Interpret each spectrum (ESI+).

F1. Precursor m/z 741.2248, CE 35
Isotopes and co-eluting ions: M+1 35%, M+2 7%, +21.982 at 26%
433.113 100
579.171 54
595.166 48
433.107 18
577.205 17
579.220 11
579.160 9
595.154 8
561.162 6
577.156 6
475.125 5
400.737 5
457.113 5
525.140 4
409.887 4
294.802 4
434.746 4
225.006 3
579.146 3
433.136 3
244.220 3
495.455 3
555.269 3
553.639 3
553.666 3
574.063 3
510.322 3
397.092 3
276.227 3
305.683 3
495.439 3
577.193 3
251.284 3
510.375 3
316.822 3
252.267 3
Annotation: Likely formula C33H40O19 ([M+H]+, ion C33H41O19+). Elutes at 35.2 min.

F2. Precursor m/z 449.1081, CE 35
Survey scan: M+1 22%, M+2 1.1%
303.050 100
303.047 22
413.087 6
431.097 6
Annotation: The ion is C21H21O11+. Likely class: Flavonoids. Elutes at 40.9 min.

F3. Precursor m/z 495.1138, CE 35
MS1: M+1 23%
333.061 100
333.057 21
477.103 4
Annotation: Likely formula C22H22O13 ([M+H]+, ion C22H23O13+). Likely class: Flavonoids. Elutes at 36.5 min.

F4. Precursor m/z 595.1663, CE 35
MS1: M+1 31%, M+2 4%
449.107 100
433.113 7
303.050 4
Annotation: The ion is C27H31O15+. Likely class: Flavonoids. Elutes at 34.5 min.

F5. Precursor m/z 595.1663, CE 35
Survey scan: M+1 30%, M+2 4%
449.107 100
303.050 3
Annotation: The ion is C27H31O15+. Elutes at 34.4 min.

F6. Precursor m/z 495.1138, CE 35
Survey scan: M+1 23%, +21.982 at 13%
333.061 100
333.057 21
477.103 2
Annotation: Likely formula C22H22O13 ([M+H]+, ion C22H23O13+). Likely class: Flavonoids. Elutes at 37.0 min.

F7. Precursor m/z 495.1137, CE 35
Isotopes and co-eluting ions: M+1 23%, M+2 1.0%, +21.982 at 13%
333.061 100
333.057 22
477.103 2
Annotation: Likely formula C22H22O13 ([M+H]+, ion C22H23O13+). Elutes at 37.1 min.

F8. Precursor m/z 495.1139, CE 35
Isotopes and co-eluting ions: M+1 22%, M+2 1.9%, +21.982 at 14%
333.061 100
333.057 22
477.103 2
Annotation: Likely formula C22H22O13 ([M+H]+, ion C22H23O13+). Likely class: Flavonoids. Elutes at 37.0 min.

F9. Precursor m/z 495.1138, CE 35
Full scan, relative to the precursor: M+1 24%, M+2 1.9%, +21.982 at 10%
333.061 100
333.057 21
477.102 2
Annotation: Likely formula C22H22O13 ([M+H]+, ion C22H23O13+). Likely class: Flavonoids. Elutes at 37.0 min.

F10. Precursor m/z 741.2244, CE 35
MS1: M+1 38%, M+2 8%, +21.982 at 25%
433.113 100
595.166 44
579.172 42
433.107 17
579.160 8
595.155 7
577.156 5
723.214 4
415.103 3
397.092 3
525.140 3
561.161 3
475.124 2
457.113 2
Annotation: Likely formula C33H40O19 ([M+H]+, ion C33H41O19+). Elutes at 35.2 min.

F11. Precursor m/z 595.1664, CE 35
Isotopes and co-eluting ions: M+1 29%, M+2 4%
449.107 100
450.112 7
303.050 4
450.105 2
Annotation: The ion is C27H31O15+. Elutes at 34.4 min.

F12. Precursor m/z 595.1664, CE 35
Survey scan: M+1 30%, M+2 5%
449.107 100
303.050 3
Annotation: The ion is C27H31O15+. Elutes at 34.4 min.

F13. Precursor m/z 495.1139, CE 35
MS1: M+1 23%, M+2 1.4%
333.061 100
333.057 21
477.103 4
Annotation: Likely formula C22H22O13 ([M+H]+, ion C22H23O13+). Elutes at 36.6 min.

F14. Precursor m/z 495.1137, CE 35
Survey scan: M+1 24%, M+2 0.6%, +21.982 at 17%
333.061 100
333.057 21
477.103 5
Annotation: Likely formula C22H22O13 ([M+H]+, ion C22H23O13+). Elutes at 36.5 min.

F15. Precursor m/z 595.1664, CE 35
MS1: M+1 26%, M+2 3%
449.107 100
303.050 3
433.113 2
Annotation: The ion is C27H31O15+. Elutes at 34.5 min.

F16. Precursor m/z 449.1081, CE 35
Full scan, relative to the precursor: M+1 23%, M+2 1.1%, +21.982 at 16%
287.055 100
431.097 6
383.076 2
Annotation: The ion is C21H21O11+. Likely class: Flavonoids. Elutes at 39.8 min.

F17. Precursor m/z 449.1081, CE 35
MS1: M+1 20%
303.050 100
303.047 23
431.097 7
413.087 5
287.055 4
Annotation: The ion is C21H21O11+. Elutes at 40.8 min.

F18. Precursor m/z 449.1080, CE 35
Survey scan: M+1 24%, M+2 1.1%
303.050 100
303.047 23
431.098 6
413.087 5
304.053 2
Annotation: The ion is C21H21O11+. Likely class: Flavonoids. Elutes at 40.9 min.

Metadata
Species named by the depositors: Lotus japonicus
MS platform: LTQ-FT (Thermo Fisher Scientific)
Sample: tissue: flower; ecotype: MG-20; organism: Lotus japonicus
Study: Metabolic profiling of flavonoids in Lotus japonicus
